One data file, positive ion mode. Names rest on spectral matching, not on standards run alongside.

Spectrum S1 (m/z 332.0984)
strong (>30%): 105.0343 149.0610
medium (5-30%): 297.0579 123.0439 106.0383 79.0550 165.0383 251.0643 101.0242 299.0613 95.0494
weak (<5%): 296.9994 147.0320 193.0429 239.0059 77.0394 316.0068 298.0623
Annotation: Ion C13H18NO9+, likely [M+NH4]+ of C13H14O9; structure open. Elutes at 69 s.
Fragment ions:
  149.0610 = C9H9O2+
  123.0439 = C7H7O2+
  105.0343 = C7H5O+
  101.0242 = C4H5O3+
  95.0494 = C6H7O+
  79.0550 = C6H7+
Candidates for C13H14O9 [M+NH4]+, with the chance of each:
  2-benzoyloxy-3,4,5-trihydroxyhexanedioic acid, O=C(OC(C(=O)O)C(O)C(O)C(O)C(=O)O)c1ccccc1 0.50
  O=C(OC(C(O)C(=O)O)C(O)C(O)C(=O)O)c1ccccc1 (in silico) 0.04
  not listed 0.46

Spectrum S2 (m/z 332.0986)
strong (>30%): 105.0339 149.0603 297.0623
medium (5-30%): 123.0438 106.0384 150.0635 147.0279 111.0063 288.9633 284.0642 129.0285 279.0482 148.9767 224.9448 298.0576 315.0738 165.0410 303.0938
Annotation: Ion C13H18NO9+, likely [M+NH4]+ of C13H14O9; structure open. Elutes at 70 s.
Fragment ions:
  315.0738 = C13H15O9+ loss of NH3
  298.0576 = C12H12NO8+ loss of CH6O
  297.0623 = C13H13O8+ loss of H2O + NH3
  165.0410 = C5H9O6+
  149.0603 = C9H9O2+
  123.0438 = C7H7O2+
  105.0339 = C7H5O+
Candidates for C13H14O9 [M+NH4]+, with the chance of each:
  2-benzoyloxy-3,4,5-trihydroxyhexanedioic acid, O=C(OC(C(=O)O)C(O)C(O)C(O)C(=O)O)c1ccccc1 0.50
  O=C(OC(C(O)C(=O)O)C(O)C(O)C(=O)O)c1ccccc1 (in silico) 0.04
  not listed 0.46

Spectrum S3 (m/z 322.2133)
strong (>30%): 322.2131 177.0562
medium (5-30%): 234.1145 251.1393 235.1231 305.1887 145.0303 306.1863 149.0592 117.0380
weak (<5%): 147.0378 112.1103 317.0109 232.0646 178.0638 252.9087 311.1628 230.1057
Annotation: Ion C17H28N3O3+, likely [M+H]+ of C17H27N3O3; structure open. Likely class: Phenols. Elutes at 74 s.
Fragment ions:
  322.2131 = precursor
  305.1887 = C17H25N2O3+ loss of NH3
  251.1393 = C13H19N2O3+ loss of C4H9N
  234.1145 = C13H16NO3+ loss of C4H12N2
  177.0562 = C10H9O3+
  145.0303 = C9H5O2+
Candidates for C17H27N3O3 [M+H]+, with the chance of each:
  COc1cc(C=CC(=O)NCCCNCCCCN)ccc1O (in silico) 0.18
  COc1cc(C=CC(=O)NCCCCNCCCN)ccc1O 0.15
  not listed 0.67

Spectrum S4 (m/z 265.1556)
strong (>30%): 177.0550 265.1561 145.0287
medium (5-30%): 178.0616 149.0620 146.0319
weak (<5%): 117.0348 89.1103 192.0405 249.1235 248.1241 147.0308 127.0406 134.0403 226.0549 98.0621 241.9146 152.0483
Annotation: [M+H]+ of Feruloylputrescine (C14H20N2O3); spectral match. C(N)CCCNC(=O)C=Cc1ccc(O)c(OC)c1. Belongs to Phenylpropanoids and polyketides / Cinnamic acids and derivatives. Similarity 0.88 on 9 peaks. Elutes at 80 s.
Fragment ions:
  265.1561 = precursor
  177.0550 = C10H9O3+ feruloyl acylium
  145.0287 = C9H5O2+
  117.0348 = C8H5O+

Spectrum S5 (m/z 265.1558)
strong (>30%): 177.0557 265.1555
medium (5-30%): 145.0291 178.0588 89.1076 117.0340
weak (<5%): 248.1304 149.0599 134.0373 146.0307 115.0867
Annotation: Feruloylputrescine, C14H20N2O3, [M+H]+, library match (level 2). SMILES COc1cc(C=CC(=O)NCCCCN)ccc1O. Class: Cinnamic acids and derivatives. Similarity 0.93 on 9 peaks. Elutes at 81 s.
Fragment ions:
  265.1555 = precursor
  248.1304 = C14H18NO3+ loss of NH3
  177.0557 = C10H9O3+ feruloyl acylium
  149.0599 = C9H9O2+ (*C=Cc1ccc(O)c(OC)c1)
  145.0291 = C9H5O2+
  117.0340 = C8H5O+
  115.0867 = C5H11N2O+ (*C(=O)NCCCCN)
  89.1076 = C4H13N2+ (*NCCCCN)

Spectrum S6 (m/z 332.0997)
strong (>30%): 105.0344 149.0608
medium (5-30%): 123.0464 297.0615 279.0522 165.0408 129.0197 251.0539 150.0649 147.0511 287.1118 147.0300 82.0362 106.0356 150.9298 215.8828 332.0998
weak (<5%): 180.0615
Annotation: Ion C13H18NO9+, likely [M+NH4]+ of C13H14O9; structure open. Elutes at 83 s.
Fragment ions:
  332.0998 = precursor
  297.0615 = C13H13O8+ loss of H2O + NH3
  279.0522 = C13H11O7+ loss of 2 H2O + NH3
  165.0408 = C5H9O6+
  149.0608 = C9H9O2+
  147.0300 = C5H7O5+
  129.0197 = C5H5O4+
  105.0344 = C7H5O+
Candidates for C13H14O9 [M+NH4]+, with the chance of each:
  2-benzoyloxy-3,4,5-trihydroxyhexanedioic acid, O=C(OC(C(=O)O)C(O)C(O)C(O)C(=O)O)c1ccccc1 0.50
  O=C(OC(C(O)C(=O)O)C(O)C(O)C(=O)O)c1ccccc1 (in silico) 0.04
  not listed 0.46

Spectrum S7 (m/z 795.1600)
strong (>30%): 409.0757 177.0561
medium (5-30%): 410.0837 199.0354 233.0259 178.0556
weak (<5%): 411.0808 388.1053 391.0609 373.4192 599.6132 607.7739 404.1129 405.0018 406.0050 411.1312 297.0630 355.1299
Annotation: Ion formula C32H36NaO22+; adduct and structure open. Likely class: Organooxygen compounds. Elutes at 89 s.
Fragment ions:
  177.0561 = C10H9O3+

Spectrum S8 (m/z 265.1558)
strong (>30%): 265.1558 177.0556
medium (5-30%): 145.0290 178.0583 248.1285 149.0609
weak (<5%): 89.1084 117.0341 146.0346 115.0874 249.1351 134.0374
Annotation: [M+H]+, C14H20N2O3, Oc1ccc(C=CC(=O)NCCCCN)cc1OC, Feruloylputrescine [level 2]. Class: Cinnamic acids and derivatives. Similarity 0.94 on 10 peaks. Elutes at 93 s.
Fragment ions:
  265.1558 = precursor
  248.1285 = C14H18NO3+ loss of NH3
  177.0556 = C10H9O3+ feruloyl acylium
  149.0609 = C9H9O2+ (*C=Cc1ccc(O)c(OC)c1)
  145.0290 = C9H5O2+
  117.0341 = C8H5O+
  115.0874 = C5H11N2O+ (*C(=O)NCCCCN)
  89.1084 = C4H13N2+ (*NCCCCN)

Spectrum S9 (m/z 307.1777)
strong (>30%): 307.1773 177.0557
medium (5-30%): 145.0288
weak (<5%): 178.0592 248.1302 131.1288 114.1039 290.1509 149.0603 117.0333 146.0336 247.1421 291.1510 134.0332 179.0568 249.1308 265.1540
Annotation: [M+H]+ of Feruloyl agmatine (C15H22N4O3); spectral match. COc1cc(C=CC(=O)NCCCCN=C(N)N)ccc1O. (Cinnamic acids and derivatives). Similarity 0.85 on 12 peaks. Elutes at 106 s.
Fragment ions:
  307.1773 = precursor
  290.1509 = C15H20N3O3+ loss of NH3
  248.1302 = C14H18NO3+ (*CCCCNC(=O)C=Cc1ccc(O)c(OC)c1)
  177.0557 = C10H9O3+ feruloyl acylium
  149.0603 = C9H9O2+ (*C=Cc1ccc(O)c(OC)c1)
  145.0288 = C9H5O2+
  131.1288 = C5H15N4+ (*NCCCCN=C(N)N)
  117.0333 = C8H5O+
  114.1039 = C5H12N3+ (*CCCCN=C(N)N)

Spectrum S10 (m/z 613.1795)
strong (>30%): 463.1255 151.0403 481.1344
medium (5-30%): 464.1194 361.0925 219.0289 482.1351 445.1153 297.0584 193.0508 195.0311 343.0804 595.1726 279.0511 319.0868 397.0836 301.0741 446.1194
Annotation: Ion C27H33O16+, likely [M+H]+ of C27H32O16; structure open. Elutes at 115 s.
Fragment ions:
  595.1726 = C27H31O15+ loss of H2O
  481.1344 = C22H25O12+
  463.1255 = C22H23O11+
  445.1153 = C22H21O10+
  397.0836 = C10H21O16+
  361.0925 = C18H17O8+
  343.0804 = C18H15O7+
  319.0868 = C9H19O12+
  301.0741 = C16H13O6+
  279.0511 = C13H11O7+
  219.0289 = C11H7O5+
  195.0311 = C9H7O5+
  193.0508 = C10H9O4+
  151.0403 = C8H7O3+

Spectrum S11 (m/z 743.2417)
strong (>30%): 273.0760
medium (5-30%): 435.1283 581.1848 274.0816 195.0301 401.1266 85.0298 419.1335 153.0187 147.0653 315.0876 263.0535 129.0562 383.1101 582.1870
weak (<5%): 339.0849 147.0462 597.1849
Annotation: Ion C33H43O19+, likely [M+H]+ of C33H42O19; structure open. Likely class: Flavonoids. Elutes at 116 s.
Fragment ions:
  581.1848 = C27H33O14+
  435.1283 = C21H23O10+
  419.1335 = C21H23O9+
  401.1266 = C21H21O8+
  383.1101 = C28H15O2+
  315.0876 = C17H15O6+
  273.0760 = C15H13O5+
  195.0301 = C9H7O5+
  153.0187 = C7H5O4+
  147.0653 = C6H11O4+
  129.0562 = C6H9O3+
  85.0298 = C4H5O2+

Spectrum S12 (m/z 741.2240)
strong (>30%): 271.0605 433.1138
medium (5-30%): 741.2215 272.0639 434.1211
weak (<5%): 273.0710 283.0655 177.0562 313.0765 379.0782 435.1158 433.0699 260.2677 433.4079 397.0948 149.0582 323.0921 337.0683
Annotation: Ion formula C33H41O19+; adduct and structure open. Likely class: Flavonoids. Elutes at 126 s.
Fragment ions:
  741.2215 = precursor
  433.1138 = C21H21O10+
  271.0605 = C15H11O5+
Candidates, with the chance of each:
  Pelargonidin 3-robinobioside-5-glucoside, CC1OC(OCC2OC(Oc3cc4c(OC5OC(CO)C(O)C(O)C5O)cc(O)cc4[o+]c3-c3ccc(O)cc3)C(O)C(O)C2O)C(O)C(O)C1O as [M]+ 0.15
  CC1OC(OC2C(Oc3cc(O)c4c(=O)cc(-c5ccc(OC6OC(CO)C(O)C(O)C6O)cc5)oc4c3)OC(CO)C(O)C2O)C(O)C(O)C1O as [M+H]+ 0.06
  CC1OC(OCC2OC(Oc3cc4c(O)cc(OC5OC(CO)C(O)C(O)C5O)cc4[o+]c3-c3ccc(O)cc3)C(O)C(O)C2O)C(O)C(O)C1O as [M]+ 0.03
  not listed 0.76

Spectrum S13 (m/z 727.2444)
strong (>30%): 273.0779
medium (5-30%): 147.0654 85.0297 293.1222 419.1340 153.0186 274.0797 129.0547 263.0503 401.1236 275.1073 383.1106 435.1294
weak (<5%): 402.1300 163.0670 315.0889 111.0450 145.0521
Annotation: Ion C33H43O18+, likely [M+H]+ of C33H42O18; structure open. Likely class: Flavonoids. Elutes at 151 s.
Fragment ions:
  435.1294 = C21H23O10+
  419.1340 = C21H23O9+
  401.1236 = C21H21O8+
  383.1106 = C28H15O2+
  293.1222 = C12H21O8+
  275.1073 = C19H15O2+
  273.0779 = C15H13O5+
  153.0186 = C7H5O4+
  147.0654 = C6H11O4+
  129.0547 = C6H9O3+
  85.0297 = C4H5O2+
Candidates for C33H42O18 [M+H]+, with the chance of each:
  Naringin 6''-rhamnoside, CC1OC(OCC2OC(Oc3cc(O)c4c(c3)OC(c3ccc(O)cc3)CC4=O)C(OC3OC(C)C(O)C(O)C3O)C(O)C2O)C(O)C(O)C1O 0.16
  CC1OC(OC2C(OC3C(Oc4cc(O)c5c(c4)OC(c4ccc(O)cc4)CC5=O)OC(CO)C(O)C3O)OC(C)C(O)C2O)C(O)C(O)C1O (in silico) 0.04
  not listed 0.80

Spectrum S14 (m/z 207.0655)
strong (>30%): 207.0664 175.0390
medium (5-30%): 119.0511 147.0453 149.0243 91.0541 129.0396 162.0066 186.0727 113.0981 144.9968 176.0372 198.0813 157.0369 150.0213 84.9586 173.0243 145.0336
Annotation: Ion formula C11H11O4+; adduct and structure open. May be an in-source fragment. Elutes at 153 s.
Fragment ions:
  207.0664 = precursor
  175.0390 = C10H7O3+ loss of CH4O
  149.0243 = C8H5O3+ loss of C3H6O
  147.0453 = C9H7O2+ loss of C2H4O2
  119.0511 = C8H7O+ loss of C3H4O3
  91.0541 = C7H7+

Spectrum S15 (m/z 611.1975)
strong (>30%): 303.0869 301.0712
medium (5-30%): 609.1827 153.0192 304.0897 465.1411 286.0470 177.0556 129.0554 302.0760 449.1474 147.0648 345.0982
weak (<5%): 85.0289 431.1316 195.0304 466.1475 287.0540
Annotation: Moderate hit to Hesperidin, COc1ccc(C2CC(=O)c3c(O)cc(OC4OC(COC5OC(C)C(O)C(O)C5O)C(O)C(O)C4O)cc3O2)cc1O; C28H34O15 as [M+H]+. The formula is firmer than the structure. The spectrum does not separate it from Neohesperidin (COc1ccc(C2CC(=O)c3c(O)cc(OC4OC(CO)C(O)C(O)C4OC4OC(C)C(O)C(O)C4O)cc3O2)cc1O). Class: Flavonoids. Elutes at 173 s.
Fragment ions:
  465.1411 = C22H25O11+
  345.0982 = C18H17O7+
  303.0869 = C16H15O6+
  301.0712 = C16H13O6+
  195.0304 = C9H7O5+
  177.0556 = C10H9O3+
  153.0192 = C7H5O4+
  129.0554 = C6H9O3+
  85.0289 = C4H5O2+

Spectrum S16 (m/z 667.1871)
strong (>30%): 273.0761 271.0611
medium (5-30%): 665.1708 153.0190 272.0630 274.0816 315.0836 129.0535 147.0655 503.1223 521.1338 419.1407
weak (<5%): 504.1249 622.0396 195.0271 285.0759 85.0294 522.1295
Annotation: Ion C30H35O17+, likely [M+H]+ of C30H34O17; structure open. Likely class: Flavonoids. Elutes at 180 s.
Fragment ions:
  521.1338 = C24H25O13+
  419.1407 = C14H27O14+
  273.0761 = C15H13O5+
  271.0611 = C15H11O5+
  153.0190 = C7H5O4+
  147.0655 = C6H11O4+

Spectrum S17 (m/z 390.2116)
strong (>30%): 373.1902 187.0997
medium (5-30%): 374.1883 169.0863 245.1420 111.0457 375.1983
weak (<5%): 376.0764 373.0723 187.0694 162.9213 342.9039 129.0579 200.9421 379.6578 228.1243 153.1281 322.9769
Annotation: Ion formula C18H32NO8+; adduct and structure open. Elutes at 314 s.
Fragment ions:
  373.1902 = C18H29O8+ loss of NH3
  169.0863 = C9H13O3+
  111.0457 = C6H7O2+

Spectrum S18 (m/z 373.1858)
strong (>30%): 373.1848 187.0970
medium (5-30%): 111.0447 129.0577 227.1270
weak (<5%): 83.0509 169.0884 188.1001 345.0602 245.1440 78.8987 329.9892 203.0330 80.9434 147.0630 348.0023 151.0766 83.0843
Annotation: Ion formula C18H29O8+; adduct and structure open. This ion alone may not settle the call. Elutes at 315 s.
Fragment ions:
  373.1848 = precursor
  227.1270 = C12H19O4+
  187.0970 = C9H15O4+
  151.0766 = C9H11O2+
  111.0447 = C6H7O2+
  83.0509 = C5H7O+

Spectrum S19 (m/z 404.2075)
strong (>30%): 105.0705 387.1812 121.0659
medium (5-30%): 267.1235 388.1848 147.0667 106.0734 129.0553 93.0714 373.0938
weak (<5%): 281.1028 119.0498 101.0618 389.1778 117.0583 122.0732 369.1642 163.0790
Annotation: Ion C22H30NO6+, likely [M+NH4]+ of C22H26O6; structure open. Elutes at 321 s.
Fragment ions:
  387.1812 = C22H27O6+ loss of NH3
  281.1028 = C14H17O6+
  267.1235 = C14H19O5+
  147.0667 = C6H11O4+
  129.0553 = C6H9O3+
  121.0659 = C8H9O+
  119.0498 = C8H7O+
  105.0705 = C8H9+
  93.0714 = C7H9+
Candidates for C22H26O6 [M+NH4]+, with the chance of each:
  Cc1ccc(C2OC3COC(c4ccc(C)cc4)OC3C(C(O)CO)O2)cc1 0.47
  Cc1cccc(C2OC3COC(c4cccc(C)c4)OC3C(C(O)CO)O2)c1 0.06
  Cc1ccccc1C1OC2COC(c3ccccc3C)OC2C(C(O)CO)O1 0.05
  Cc1ccc(C2OCC(C3OC(c4ccc(C)cc4)OC3C(O)CO)O2)cc1 0.04
  not listed 0.38

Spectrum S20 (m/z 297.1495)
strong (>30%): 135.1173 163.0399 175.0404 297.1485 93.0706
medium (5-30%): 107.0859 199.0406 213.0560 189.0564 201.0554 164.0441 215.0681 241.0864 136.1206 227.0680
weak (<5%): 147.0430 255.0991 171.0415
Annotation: Ion formula C19H21O3+; adduct and structure open. Likely class: Prenol lipids. Elutes at 369 s.
Fragment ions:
  297.1485 = precursor
  241.0864 = C15H13O3+ loss of C4H8
  213.0560 = C13H9O3+ loss of C6H12
  201.0554 = C12H9O3+ loss of C7H12
  199.0406 = C12H7O3+ loss of C7H14
  189.0564 = C11H9O3+
  175.0404 = C10H7O3+
  163.0399 = C9H7O3+
  135.1173 = C10H15+
  107.0859 = C8H11+
  93.0706 = C7H9+

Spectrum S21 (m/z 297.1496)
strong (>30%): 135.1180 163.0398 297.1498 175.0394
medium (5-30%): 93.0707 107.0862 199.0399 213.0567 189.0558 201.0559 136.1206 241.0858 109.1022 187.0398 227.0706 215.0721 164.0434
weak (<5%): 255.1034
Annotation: Ion formula C19H21O3+; adduct and structure open. Likely class: Prenol lipids. Elutes at 370 s.
Fragment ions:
  297.1498 = precursor
  255.1034 = C16H15O3+ loss of C3H6
  241.0858 = C15H13O3+ loss of C4H8
  227.0706 = C14H11O3+ loss of C5H10
  215.0721 = C13H11O3+ loss of C6H10
  213.0567 = C13H9O3+ loss of C6H12
  201.0559 = C12H9O3+ loss of C7H12
  199.0399 = C12H7O3+ loss of C7H14
  189.0558 = C11H9O3+
  187.0398 = C11H7O3+
  175.0394 = C10H7O3+
  163.0398 = C9H7O3+
  135.1180 = C10H15+
  109.1022 = C8H13+
  107.0862 = C8H11+
  93.0707 = C7H9+

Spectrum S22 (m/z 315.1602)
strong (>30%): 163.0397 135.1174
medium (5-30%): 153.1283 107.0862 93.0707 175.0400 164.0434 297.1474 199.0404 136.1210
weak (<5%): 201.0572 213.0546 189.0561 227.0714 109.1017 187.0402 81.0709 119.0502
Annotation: Ion C19H23O4+, likely [M+H]+ of C19H22O4; structure open. Elutes at 370 s.
Fragment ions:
  297.1474 = C19H21O3+ loss of H2O
  213.0546 = C13H9O3+
  201.0572 = C12H9O3+
  199.0404 = C12H7O3+
  175.0400 = C10H7O3+
  163.0397 = C9H7O3+
  153.1283 = C10H17O+
  135.1174 = C10H15+
  107.0862 = C8H11+
  93.0707 = C7H9+
Candidates, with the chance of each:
  CC(=CCOc1ccc2ccc(=O)oc2c1)CCC1OC1(C)C as [M+H]+ 0.13
  Marmin, CC(=CCOc1ccc2ccc(=O)oc2c1)CCC(O)C(C)(C)O as [M+H-H2O]+ 0.12
  C=C(C)C(O)CCC(C)=CCOc1ccc2ccc(=O)oc2c1 as [M+H]+ 0.06
  7-(8-hydroxy-3,7-dimethylocta-2,6-dienoxy)chromen-2-one, CC(=CCCC(C)=CCOc1ccc2ccc(=O)oc2c1)CO as [M+H]+ 0.03
  not listed 0.66

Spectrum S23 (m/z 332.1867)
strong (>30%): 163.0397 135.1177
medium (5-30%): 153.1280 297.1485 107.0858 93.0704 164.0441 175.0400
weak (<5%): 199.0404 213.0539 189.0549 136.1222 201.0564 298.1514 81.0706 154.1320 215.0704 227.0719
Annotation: Ion C19H26NO4+, likely [M+NH4]+ of C19H22O4; structure open. Elutes at 372 s.
Fragment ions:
  297.1485 = C19H21O3+ loss of H2O + NH3
  189.0549 = C11H9O3+
  175.0400 = C10H7O3+
  163.0397 = C9H7O3+
  153.1280 = C10H17O+
  135.1177 = C10H15+
  107.0858 = C8H11+
  93.0704 = C7H9+
Candidates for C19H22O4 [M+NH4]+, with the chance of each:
  CC(=CCOc1ccc2ccc(=O)oc2c1)CCC1OC1(C)C 0.10
  C=C(C)C(O)CCC(C)=CCOc1ccc2ccc(=O)oc2c1 0.03
  not listed 0.87

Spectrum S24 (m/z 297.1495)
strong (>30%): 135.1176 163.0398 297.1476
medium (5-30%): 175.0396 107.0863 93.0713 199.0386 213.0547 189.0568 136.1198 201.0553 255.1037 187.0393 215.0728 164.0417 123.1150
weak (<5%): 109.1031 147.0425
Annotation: Ion formula C19H21O3+; adduct and structure open. Likely class: Prenol lipids. Elutes at 372 s.
Fragment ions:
  297.1476 = precursor
  255.1037 = C16H15O3+ loss of C3H6
  215.0728 = C13H11O3+ loss of C6H10
  213.0547 = C13H9O3+ loss of C6H12
  201.0553 = C12H9O3+ loss of C7H12
  199.0386 = C12H7O3+ loss of C7H14
  189.0568 = C11H9O3+
  187.0393 = C11H7O3+
  175.0396 = C10H7O3+
  163.0398 = C9H7O3+
  135.1176 = C10H15+
  109.1031 = C8H13+
  107.0863 = C8H11+
  93.0713 = C7H9+

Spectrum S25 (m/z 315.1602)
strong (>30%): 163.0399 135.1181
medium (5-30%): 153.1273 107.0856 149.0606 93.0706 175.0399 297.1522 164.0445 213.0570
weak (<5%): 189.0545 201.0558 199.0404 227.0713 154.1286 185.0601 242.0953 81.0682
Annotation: Ion formula C19H23O4+; adduct and structure open. Elutes at 373 s.
Fragment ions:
  297.1522 = C19H21O3+ loss of H2O
  213.0570 = C13H9O3+
  175.0399 = C10H7O3+
  163.0399 = C9H7O3+
  153.1273 = C10H17O+
  149.0606 = C9H9O2+
  135.1181 = C10H15+
  107.0856 = C8H11+
  93.0706 = C7H9+

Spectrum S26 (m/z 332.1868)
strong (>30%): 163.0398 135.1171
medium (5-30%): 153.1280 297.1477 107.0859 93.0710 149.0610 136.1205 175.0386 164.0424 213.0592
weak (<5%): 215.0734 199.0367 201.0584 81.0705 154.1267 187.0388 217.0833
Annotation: Ion C19H26NO4+, likely [M+NH4]+ of C19H22O4; structure open. Elutes at 373 s.
Fragment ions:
  297.1477 = C19H21O3+ loss of H2O + NH3
  175.0386 = C10H7O3+
  163.0398 = C9H7O3+
  153.1280 = C10H17O+
  149.0610 = C9H9O2+
  135.1171 = C10H15+
  107.0859 = C8H11+
  93.0710 = C7H9+
Candidates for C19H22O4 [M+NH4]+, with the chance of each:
  CC(=CCOc1ccc2ccc(=O)oc2c1)CCC1OC1(C)C 0.10
  C=C(C)C(O)CCC(C)=CCOc1ccc2ccc(=O)oc2c1 0.03
  not listed 0.87

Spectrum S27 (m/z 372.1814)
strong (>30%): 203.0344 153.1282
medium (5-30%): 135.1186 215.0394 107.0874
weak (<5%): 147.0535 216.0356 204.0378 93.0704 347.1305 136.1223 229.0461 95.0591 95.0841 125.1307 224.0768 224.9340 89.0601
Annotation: Ion C21H26NO5+, likely [M+NH4]+ of C21H22O5; structure open. Likely class: Coumarins and derivatives. Elutes at 401 s.
Fragment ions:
  203.0344 = C11H7O4+
  153.1282 = C10H17O+
  135.1186 = C10H15+
  107.0874 = C8H11+
Candidates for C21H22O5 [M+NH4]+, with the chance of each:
  Epoxybergamottin, CC(=CCOc1c2ccoc2cc2oc(=O)ccc12)CCC1OC1(C)C 0.17
  not listed 0.83

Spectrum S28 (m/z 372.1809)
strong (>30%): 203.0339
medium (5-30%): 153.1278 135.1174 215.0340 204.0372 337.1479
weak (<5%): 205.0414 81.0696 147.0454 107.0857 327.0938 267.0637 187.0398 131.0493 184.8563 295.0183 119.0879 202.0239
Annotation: Ion C21H26NO5+, likely [M+NH4]+ of C21H22O5; structure open. Likely class: Coumarins and derivatives. Elutes at 404 s.
Fragment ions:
  337.1479 = C21H21O4+ loss of H2O + NH3
  215.0340 = C12H7O4+
  203.0339 = C11H7O4+
  153.1278 = C10H17O+
  135.1174 = C10H15+
Candidates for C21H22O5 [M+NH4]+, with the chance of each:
  Epoxybergamottin, CC(=CCOc1c2ccoc2cc2oc(=O)ccc12)CCC1OC1(C)C 0.17
  not listed 0.83

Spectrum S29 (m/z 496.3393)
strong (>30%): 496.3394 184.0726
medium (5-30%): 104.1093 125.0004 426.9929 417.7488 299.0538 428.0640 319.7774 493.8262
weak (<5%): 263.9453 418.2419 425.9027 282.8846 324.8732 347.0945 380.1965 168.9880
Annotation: Ion formula C24H51NO7P+; adduct and structure open. Likely class: Glycerophospholipids. Elutes at 439 s.
Fragment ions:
  496.3394 = precursor
  184.0726 = C5H15NO4P+
  125.0004 = C2H6O4P+

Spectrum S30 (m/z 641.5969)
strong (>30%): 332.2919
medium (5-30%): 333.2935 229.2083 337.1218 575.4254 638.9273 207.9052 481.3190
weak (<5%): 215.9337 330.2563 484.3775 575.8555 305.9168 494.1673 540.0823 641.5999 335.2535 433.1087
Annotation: Ion formula C40H78N2NaO2+; adduct and structure open. This ion alone may not settle the call. Elutes at 628 s.
Fragment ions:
  641.5999 = precursor
  332.2919 = C20H39NNaO+

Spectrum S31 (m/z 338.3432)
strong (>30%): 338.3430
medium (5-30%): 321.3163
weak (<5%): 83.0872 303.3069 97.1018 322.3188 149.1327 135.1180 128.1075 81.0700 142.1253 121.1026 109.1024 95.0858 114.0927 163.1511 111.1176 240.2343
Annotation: [M+H]+ of FA 22:1 amide, C22H43NO; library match, given at the level the spectrum supports. Compound class: fatty acid amide. Elutes at 682 s.
Fragment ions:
  338.3430 = precursor
  321.3163 = C22H41O+ loss of NH3
  303.3069 = C22H39+ loss of H2O + NH3
  240.2343 = C15H30NO+ loss of C7H14
  149.1327 = C11H17+
  135.1180 = C10H15+
  128.1075 = C7H14NO+
  121.1026 = C9H13+
  114.0927 = C6H12NO+
  111.1176 = C8H15+
  109.1024 = C8H13+
  97.1018 = C7H13+
  95.0858 = C7H11+
  83.0872 = C6H11+
  81.0700 = C6H9+

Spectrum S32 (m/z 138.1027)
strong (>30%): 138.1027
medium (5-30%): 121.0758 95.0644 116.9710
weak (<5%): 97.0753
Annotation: Ion formula C7H12N3+; adduct and structure open. Elutes at 832 s.
Fragment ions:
  138.1027 = precursor
  121.0758 = C7H9N2+ loss of NH3
  97.0753 = C5H9N2+ loss of C2H3N

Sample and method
Organism: Citrus sinensis
MS platform: maXis 4G
Preparation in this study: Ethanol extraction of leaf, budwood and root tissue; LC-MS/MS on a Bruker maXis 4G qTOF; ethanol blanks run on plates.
Health: Sick
Genotype: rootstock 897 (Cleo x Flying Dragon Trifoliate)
Setting: orchard grove
Disease rating: 4
Material: Leaf
Extract: ethanol
Strain: Ruby Red scion
Data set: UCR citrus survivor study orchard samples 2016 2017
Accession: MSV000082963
